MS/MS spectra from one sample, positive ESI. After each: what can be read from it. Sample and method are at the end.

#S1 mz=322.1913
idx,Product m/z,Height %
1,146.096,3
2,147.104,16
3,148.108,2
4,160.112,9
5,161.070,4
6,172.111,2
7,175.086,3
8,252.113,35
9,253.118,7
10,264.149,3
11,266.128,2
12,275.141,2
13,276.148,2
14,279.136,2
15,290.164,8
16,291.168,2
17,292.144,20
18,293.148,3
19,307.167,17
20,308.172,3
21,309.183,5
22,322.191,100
Putatively Cycloprodigiosin (C20H23N3O, [M+H]+): COC1=CC(c2ccc[nH]2)=NC1=Cc1[nH]c(C)c2c1C(C)CCC2. RT = 684 s.
Peak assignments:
322.191 C20H24N3O+ (precursor)
307.167 C19H21N3O+•
292.144 C18H18N3O+ loss of C2H6
290.164 C19H20N3+ loss of CH4O
266.128 C16H16N3O+ loss of C4H8
264.149 C17H18N3+ loss of C3H6O
252.113 C15H14N3O+ loss of C5H10
175.086 C10H11N2O+ from *C=C1N=C(c2ccc[nH]2)C=C1OC
172.111 C12H14N+ loss of C8H10N2O
161.070 C9H9N2O+ loss of C11H15N
160.112 C11H14N+ loss of C9H10N2O
147.104 C10H13N+•
146.096 C10H12N+ loss of C10H12N2O

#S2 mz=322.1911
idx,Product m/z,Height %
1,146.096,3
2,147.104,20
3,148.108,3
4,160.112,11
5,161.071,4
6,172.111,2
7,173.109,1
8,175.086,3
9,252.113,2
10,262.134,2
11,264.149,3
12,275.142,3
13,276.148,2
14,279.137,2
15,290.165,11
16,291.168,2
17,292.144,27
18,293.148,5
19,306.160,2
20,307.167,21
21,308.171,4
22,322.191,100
Cycloprodigiosin, C20H23N3O, [M+H]+, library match (level 2). SMILES COC1=CC(c2ccc[nH]2)=NC1=Cc1[nH]c(C)c2c1C(C)CCC2. (Organoheterocyclic compounds > Pyrroles). RT = 676 s.
Peak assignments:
322.191 C20H24N3O+ (precursor)
307.167 C19H21N3O+•
306.160 C19H20N3O+ loss of CH4
292.144 C18H18N3O+ loss of C2H6
290.165 C19H20N3+ loss of CH4O
275.142 C18H17N3+•
264.149 C17H18N3+ loss of C3H6O
262.134 C17H16N3+ loss of C3H8O
252.113 C15H14N3O+ loss of C5H10
175.086 C10H11N2O+ from *C=C1N=C(c2ccc[nH]2)C=C1OC
172.111 C12H14N+ loss of C8H10N2O
161.071 C9H9N2O+ loss of C11H15N
160.112 C11H14N+ loss of C9H10N2O
147.104 C10H13N+•
146.096 C10H12N+ loss of C10H12N2O

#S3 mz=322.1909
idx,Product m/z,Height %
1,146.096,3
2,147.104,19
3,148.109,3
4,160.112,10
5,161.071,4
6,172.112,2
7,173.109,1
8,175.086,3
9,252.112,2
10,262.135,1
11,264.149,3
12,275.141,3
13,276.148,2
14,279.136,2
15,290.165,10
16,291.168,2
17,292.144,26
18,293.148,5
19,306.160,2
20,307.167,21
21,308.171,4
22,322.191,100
Putatively Cycloprodigiosin (C20H23N3O, [M+H]+): COC1=CC(c2ccc[nH]2)=NC1=Cc1[nH]c(C)c2c1C(C)CCC2. RT = 674 s.
Peak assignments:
322.191 C20H24N3O+ (precursor)
307.167 C19H21N3O+•
306.160 C19H20N3O+ loss of CH4
292.144 C18H18N3O+ loss of C2H6
290.165 C19H20N3+ loss of CH4O
276.148 C18H18N3+ loss of C2H6O
275.141 C18H17N3+•
264.149 C17H18N3+ loss of C3H6O
252.112 C15H14N3O+ loss of C5H10
175.086 C10H11N2O+ from *C=C1N=C(c2ccc[nH]2)C=C1OC
172.112 C12H14N+ loss of C8H10N2O
161.071 C9H9N2O+ loss of C11H15N
160.112 C11H14N+ loss of C9H10N2O
147.104 C10H13N+•
146.096 C10H12N+ loss of C10H12N2O

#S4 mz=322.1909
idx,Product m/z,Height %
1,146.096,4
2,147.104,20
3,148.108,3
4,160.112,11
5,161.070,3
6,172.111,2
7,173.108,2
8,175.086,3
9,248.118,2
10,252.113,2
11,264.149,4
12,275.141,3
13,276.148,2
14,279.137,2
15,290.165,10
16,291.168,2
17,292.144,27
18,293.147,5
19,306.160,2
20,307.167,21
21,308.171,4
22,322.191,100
Putatively Cycloprodigiosin (C20H23N3O, [M+H]+): COC1=CC(c2ccc[nH]2)=NC1=Cc1[nH]c(C)c2c1C(C)CCC2. RT = 675 s.
Peak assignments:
322.191 C20H24N3O+ (precursor)
307.167 C19H21N3O+•
306.160 C19H20N3O+ loss of CH4
292.144 C18H18N3O+ loss of C2H6
290.165 C19H20N3+ loss of CH4O
276.148 C18H18N3+ loss of C2H6O
275.141 C18H17N3+•
264.149 C17H18N3+ loss of C3H6O
252.113 C15H14N3O+ loss of C5H10
248.118 C16H14N3+ loss of C4H10O
175.086 C10H11N2O+ from *C=C1N=C(c2ccc[nH]2)C=C1OC
172.111 C12H14N+ loss of C8H10N2O
161.070 C9H9N2O+ loss of C11H15N
160.112 C11H14N+ loss of C9H10N2O
147.104 C10H13N+•
146.096 C10H12N+ loss of C10H12N2O

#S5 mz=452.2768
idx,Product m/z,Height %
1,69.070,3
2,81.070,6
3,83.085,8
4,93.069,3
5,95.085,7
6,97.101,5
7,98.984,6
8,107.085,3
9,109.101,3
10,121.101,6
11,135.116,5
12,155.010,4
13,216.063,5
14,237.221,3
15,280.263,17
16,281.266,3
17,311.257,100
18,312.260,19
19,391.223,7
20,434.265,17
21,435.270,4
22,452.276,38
Lipid: LPE 16:1 (C21H42NO7P, [M+H]+). RT = 720 s.
Peak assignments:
452.276 C21H43NO7P+ (precursor)
434.265 C21H41NO6P+ loss of H2O
391.223 C19H36O6P+ loss of C2H7NO
311.257 C19H35O3+ loss of C2H8NO4P
280.263 C18H34NO+ loss of C3H9O6P
216.063 C5H15NO6P+
155.010 C3H8O5P+
135.116 C10H15+
121.101 C9H13+
98.984 H4O4P+
97.101 C7H13+
95.085 C7H11+
83.085 C6H11+
81.070 C6H9+

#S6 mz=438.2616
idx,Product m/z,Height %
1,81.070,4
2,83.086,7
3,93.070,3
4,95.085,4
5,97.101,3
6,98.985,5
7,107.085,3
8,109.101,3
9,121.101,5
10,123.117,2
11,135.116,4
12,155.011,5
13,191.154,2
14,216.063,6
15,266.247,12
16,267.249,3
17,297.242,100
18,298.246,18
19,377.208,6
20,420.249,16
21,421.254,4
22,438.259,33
Lipid: LPE 15:1 (C20H40NO7P, [M+H]+). RT = 689 s.
Peak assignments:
438.259 C20H41NO7P+ (precursor)
377.208 C18H34O6P+ loss of C2H7NO
297.242 C18H33O3+ loss of C2H8NO4P
266.247 C17H32NO+ loss of C3H9O6P
216.063 C5H15NO6P+
155.011 C3H8O5P+
121.101 C9H13+
98.985 H4O4P+
95.085 C7H11+
83.086 C6H11+

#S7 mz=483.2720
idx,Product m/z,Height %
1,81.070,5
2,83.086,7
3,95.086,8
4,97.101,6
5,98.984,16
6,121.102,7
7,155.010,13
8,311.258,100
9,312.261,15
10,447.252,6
Ion C22H44O9P+, likely [M+H]+ of C22H43O9P; structure open. Class: Glycerophospholipids. RT = 712 s.
Peak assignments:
447.252 C22H40O7P+ loss of 2 H2O
311.258 C19H35O3+ loss of C3H9O6P
155.010 C3H8O5P+
121.102 C9H13+
98.984 H4O4P+
97.101 C7H13+
95.086 C7H11+
83.086 C6H11+
81.070 C6H9+

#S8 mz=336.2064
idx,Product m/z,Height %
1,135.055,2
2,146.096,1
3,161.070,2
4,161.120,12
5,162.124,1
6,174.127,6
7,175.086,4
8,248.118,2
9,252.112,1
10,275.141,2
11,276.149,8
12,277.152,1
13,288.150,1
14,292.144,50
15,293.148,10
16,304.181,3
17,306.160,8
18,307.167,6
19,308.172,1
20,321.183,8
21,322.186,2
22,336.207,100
The ion is C21H26N3O+. Class: Pyrroles. RT = 695 s.
Peak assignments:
336.207 C21H26N3O+ (precursor)
321.183 C20H23N3O+•
306.160 C19H20N3O+ loss of C2H6
304.181 C20H22N3+ loss of CH4O
292.144 C18H18N3O+ loss of C3H8
276.149 C18H18N3+ loss of C3H8O
175.086 C10H11N2O+ loss of C11H15N
174.127 C12H16N+ loss of C9H10N2O
161.120 C11H15N+•
135.055 C7H7N2O+

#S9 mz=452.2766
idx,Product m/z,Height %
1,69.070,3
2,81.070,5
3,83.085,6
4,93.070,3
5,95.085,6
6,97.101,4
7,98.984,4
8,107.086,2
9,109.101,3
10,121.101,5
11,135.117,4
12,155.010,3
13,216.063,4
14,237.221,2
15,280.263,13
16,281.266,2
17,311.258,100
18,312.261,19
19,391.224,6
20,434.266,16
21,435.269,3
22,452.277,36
Fragments are those of a lysophosphatidylethanolamine. Mass fits LPE 16:1, C21H42NO7P, as [M+H]+. RT = 706 s.
Peak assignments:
452.277 C21H43NO7P+ (precursor)
434.266 C21H41NO6P+ loss of H2O
391.224 C19H36O6P+ loss of C2H7NO
311.258 C19H35O3+ loss of C2H8NO4P
280.263 C18H34NO+ loss of C3H9O6P
216.063 C5H15NO6P+
121.101 C9H13+
98.984 H4O4P+
97.101 C7H13+
95.085 C7H11+
83.085 C6H11+
81.070 C6H9+

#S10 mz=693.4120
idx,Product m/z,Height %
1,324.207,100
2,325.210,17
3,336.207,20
Unknown. RT = 704 s

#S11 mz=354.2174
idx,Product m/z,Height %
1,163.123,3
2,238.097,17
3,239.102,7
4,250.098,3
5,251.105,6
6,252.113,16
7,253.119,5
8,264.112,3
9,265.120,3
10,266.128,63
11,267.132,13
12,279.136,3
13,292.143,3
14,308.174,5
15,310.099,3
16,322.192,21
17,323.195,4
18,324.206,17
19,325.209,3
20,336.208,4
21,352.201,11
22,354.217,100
Ion C21H28N3O2+, likely [M+H]+ of C21H27N3O2; structure open. RT = 682 s.
Peak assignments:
354.217 C21H28N3O2+ (precursor)
336.208 C21H26N3O+ loss of H2O
324.206 C20H26N3O+ loss of CH2O
322.192 C20H24N3O+ loss of CH4O
292.143 C18H18N3O+ loss of C3H10O
266.128 C16H16N3O+ loss of C5H12O
252.113 C15H14N3O+ loss of C6H14O
238.097 C14H12N3O+ loss of C7H16O
163.123 C10H15N2+ loss of C11H13NO2

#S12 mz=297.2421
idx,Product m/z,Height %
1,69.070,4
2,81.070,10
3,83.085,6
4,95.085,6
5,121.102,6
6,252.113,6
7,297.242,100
The ion is C18H33O3+. RT = 677 s.
Peak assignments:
297.242 C18H33O3+ (precursor)
121.102 C9H13+ loss of C9H20O3
95.085 C7H11+
83.085 C6H11+
81.070 C6H9+
69.070 C5H9+

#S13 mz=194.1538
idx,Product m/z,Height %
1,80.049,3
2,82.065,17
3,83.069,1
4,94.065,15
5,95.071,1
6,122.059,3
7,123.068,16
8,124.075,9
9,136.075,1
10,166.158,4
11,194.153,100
Ion C12H20NO+, likely [M+H]+ of C12H19NO; structure open. RT = 717 s.
Possible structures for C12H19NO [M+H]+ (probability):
5-hexyl-1-methylpyrrole-2-carbaldehyde, CCCCCCc1ccc(C=O)n1C 0.49
none of these 0.51
Peak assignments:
194.153 C12H20NO+ (precursor)
166.158 C11H20N+ loss of CO
136.075 C8H10NO+ loss of C4H10
124.075 C7H10NO+ loss of C5H10
123.068 C7H9NO+•
122.059 C7H8NO+ loss of C5H12
94.065 C6H8N+ loss of C6H12O
82.065 C5H8N+ loss of C7H12O
80.049 C5H6N+ loss of C7H14O

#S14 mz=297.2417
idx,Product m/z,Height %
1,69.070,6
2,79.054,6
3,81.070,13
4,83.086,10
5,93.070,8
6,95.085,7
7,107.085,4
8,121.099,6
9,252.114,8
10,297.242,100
The ion is C18H33O3+. RT = 678 s.
Peak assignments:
297.242 C18H33O3+ (precursor)
107.085 C8H11+ loss of C10H22O3
95.085 C7H11+
93.070 C7H9+
83.086 C6H11+
81.070 C6H9+
79.054 C6H7+
69.070 C5H9+

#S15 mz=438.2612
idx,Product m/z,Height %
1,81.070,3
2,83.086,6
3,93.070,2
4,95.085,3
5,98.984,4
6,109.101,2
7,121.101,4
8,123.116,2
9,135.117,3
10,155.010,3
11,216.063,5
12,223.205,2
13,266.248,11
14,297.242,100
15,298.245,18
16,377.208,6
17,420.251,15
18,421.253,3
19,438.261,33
lysophosphatidylethanolamine; LPE 15:1; C20H40NO7P; [M+H]+. RT = 674 s.
Peak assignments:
438.261 C20H41NO7P+ (precursor)
420.251 C20H39NO6P+ loss of H2O
377.208 C18H34O6P+ loss of C2H7NO
297.242 C18H33O3+ loss of C2H8NO4P
266.248 C17H32NO+ loss of C3H9O6P
216.063 C5H15NO6P+
121.101 C9H13+
83.086 C6H11+

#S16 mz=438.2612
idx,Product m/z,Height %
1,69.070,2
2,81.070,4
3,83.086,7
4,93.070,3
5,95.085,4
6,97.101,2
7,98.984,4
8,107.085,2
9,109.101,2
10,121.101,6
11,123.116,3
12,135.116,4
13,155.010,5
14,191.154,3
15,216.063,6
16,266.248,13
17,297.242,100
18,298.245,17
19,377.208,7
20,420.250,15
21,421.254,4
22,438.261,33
[M+H]+ of LPE 15:1, C20H40NO7P (rule-based lipid annotation). Double-bond position and branching are not determined. RT = 687 s.
Peak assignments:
438.261 C20H41NO7P+ (precursor)
420.250 C20H39NO6P+ loss of H2O
377.208 C18H34O6P+ loss of C2H7NO
297.242 C18H33O3+ loss of C2H8NO4P
266.248 C17H32NO+ loss of C3H9O6P
216.063 C5H15NO6P+
155.010 C3H8O5P+
135.116 C10H15+
121.101 C9H13+
98.984 H4O4P+
95.085 C7H11+
83.086 C6H11+
81.070 C6H9+

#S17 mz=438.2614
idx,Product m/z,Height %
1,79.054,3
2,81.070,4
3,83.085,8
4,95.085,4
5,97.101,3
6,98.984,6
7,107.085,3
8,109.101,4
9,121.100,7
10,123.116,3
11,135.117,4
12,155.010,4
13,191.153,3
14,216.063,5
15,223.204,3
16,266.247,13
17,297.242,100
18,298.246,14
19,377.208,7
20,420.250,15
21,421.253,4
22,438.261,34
Lipid: LPE 15:1 (C20H40NO7P, [M+H]+). RT = 690 s.
Peak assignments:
438.261 C20H41NO7P+ (precursor)
420.250 C20H39NO6P+ loss of H2O
377.208 C18H34O6P+ loss of C2H7NO
297.242 C18H33O3+ loss of C2H8NO4P
266.247 C17H32NO+ loss of C3H9O6P
216.063 C5H15NO6P+
155.010 C3H8O5P+
98.984 H4O4P+
83.085 C6H11+

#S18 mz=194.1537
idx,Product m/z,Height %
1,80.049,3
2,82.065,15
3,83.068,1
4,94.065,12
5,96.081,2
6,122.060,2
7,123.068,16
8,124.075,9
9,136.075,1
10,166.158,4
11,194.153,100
Ion C12H20NO+, likely [M+H]+ of C12H19NO; structure open. RT = 720 s.
Possible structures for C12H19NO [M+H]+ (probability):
5-hexyl-1-methylpyrrole-2-carbaldehyde, CCCCCCc1ccc(C=O)n1C 0.49
none of these 0.51
Peak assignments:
194.153 C12H20NO+ (precursor)
124.075 C7H10NO+ loss of C5H10
123.068 C7H9NO+•
122.060 C7H8NO+ loss of C5H12
96.081 C6H10N+ loss of C6H10O
94.065 C6H8N+ loss of C6H12O
82.065 C5H8N+ loss of C7H12O
80.049 C5H6N+ loss of C7H14O

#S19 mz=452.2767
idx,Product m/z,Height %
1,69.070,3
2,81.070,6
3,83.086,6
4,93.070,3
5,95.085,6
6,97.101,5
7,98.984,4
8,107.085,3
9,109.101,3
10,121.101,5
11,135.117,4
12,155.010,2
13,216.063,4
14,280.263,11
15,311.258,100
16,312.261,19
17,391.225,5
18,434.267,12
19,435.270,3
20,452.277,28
Level 3: LPE 16:1 | C21H42NO7P | [M+H]+. RT = 705 s.
Peak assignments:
452.277 C21H43NO7P+ (precursor)
434.267 C21H41NO6P+ loss of H2O
391.225 C19H36O6P+ loss of C2H7NO
311.258 C19H35O3+ loss of C2H8NO4P
280.263 C18H34NO+ loss of C3H9O6P
135.117 C10H15+
121.101 C9H13+
97.101 C7H13+
95.085 C7H11+
83.086 C6H11+
81.070 C6H9+

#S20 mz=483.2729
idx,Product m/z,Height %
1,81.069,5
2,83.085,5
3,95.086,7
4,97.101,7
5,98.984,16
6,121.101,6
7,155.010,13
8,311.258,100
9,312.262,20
Ion C22H44O9P+, likely [M+H]+ of C22H43O9P; structure open. Class: Glycerophospholipids. RT = 711 s.
Peak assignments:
311.258 C19H35O3+ loss of C3H9O6P
155.010 C3H8O5P+
121.101 C9H13+
98.984 H4O4P+
97.101 C7H13+
95.086 C7H11+
83.085 C6H11+
81.069 C6H9+

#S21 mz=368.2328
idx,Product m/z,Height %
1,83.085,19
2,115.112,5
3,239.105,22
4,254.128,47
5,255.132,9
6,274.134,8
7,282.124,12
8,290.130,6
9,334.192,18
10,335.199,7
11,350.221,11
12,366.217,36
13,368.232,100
Ion C22H30N3O2+, likely [M+H]+ of C22H29N3O2; structure open. RT = 674 s.
Peak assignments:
368.232 C22H30N3O2+ (precursor)
350.221 C22H28N3O+ loss of H2O
335.199 C21H25N3O+•
334.192 C21H24N3O+ loss of CH6O
282.124 C16H16N3O2+ loss of C6H14
274.134 C20H18O+•
254.128 C15H16N3O+ loss of C7H14O
239.105 C14H13N3O+•
115.112 C7H15O+
83.085 C6H11+

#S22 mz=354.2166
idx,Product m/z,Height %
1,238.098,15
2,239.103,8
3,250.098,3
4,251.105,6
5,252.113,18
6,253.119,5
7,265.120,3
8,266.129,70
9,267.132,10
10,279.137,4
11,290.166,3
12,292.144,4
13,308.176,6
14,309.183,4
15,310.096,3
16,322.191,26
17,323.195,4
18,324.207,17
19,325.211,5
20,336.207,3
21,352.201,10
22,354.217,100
Ion C21H28N3O2+, likely [M+H]+ of C21H27N3O2; structure open. RT = 681 s.
Peak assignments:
354.217 C21H28N3O2+ (precursor)
336.207 C21H26N3O+ loss of H2O
324.207 C20H26N3O+ loss of CH2O
322.191 C20H24N3O+ loss of CH4O
308.176 C19H22N3O+ loss of C2H6O
292.144 C18H18N3O+ loss of C3H10O
279.137 C19H19O2+ loss of C2H9N3
266.129 C16H16N3O+ loss of C5H12O
252.113 C15H14N3O+ loss of C6H14O
238.098 C14H12N3O+ loss of C7H16O

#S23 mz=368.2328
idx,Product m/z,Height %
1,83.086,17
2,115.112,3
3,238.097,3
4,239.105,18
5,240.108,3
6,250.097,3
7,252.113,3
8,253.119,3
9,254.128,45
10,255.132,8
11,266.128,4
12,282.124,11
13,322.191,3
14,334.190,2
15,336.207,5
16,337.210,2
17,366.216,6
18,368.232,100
Ion C22H30N3O2+, likely [M+H]+ of C22H29N3O2; structure open. RT = 690 s.
Peak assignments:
368.232 C22H30N3O2+ (precursor)
336.207 C21H26N3O+ loss of CH4O
334.190 C21H24N3O+ loss of CH6O
322.191 C20H24N3O+ loss of C2H6O
282.124 C16H16N3O2+ loss of C6H14
266.128 C16H16N3O+ loss of C6H14O
254.128 C15H16N3O+ loss of C7H14O
252.113 C15H14N3O+ loss of C7H16O
239.105 C14H13N3O+•
238.097 C14H12N3O+ loss of C8H18O
115.112 C7H15O+
83.086 C6H11+

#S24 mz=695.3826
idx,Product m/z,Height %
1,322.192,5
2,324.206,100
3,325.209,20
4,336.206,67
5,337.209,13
No annotation. RT = 692 s

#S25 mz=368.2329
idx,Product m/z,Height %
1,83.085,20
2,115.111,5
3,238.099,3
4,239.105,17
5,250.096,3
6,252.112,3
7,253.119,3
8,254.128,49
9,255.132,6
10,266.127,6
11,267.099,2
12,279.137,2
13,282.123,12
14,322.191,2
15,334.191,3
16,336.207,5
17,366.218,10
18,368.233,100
Ion C22H30N3O2+, likely [M+H]+ of C22H29N3O2; structure open. RT = 687 s.
Peak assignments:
368.233 C22H30N3O2+ (precursor)
336.207 C21H26N3O+ loss of CH4O
334.191 C21H24N3O+ loss of CH6O
322.191 C20H24N3O+ loss of C2H6O
282.123 C16H16N3O2+ loss of C6H14
254.128 C15H16N3O+ loss of C7H14O
252.112 C15H14N3O+ loss of C7H16O
239.105 C14H13N3O+•
115.111 C7H15O+
83.085 C6H11+

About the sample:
Organism: Pseudoalteromonas
MS platform: impact II
Preparation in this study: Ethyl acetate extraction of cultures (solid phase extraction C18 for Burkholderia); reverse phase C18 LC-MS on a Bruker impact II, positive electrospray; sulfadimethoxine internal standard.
Sample metadata: material: bacterial culture from coral isolate; extract: dried (lyophilized) material
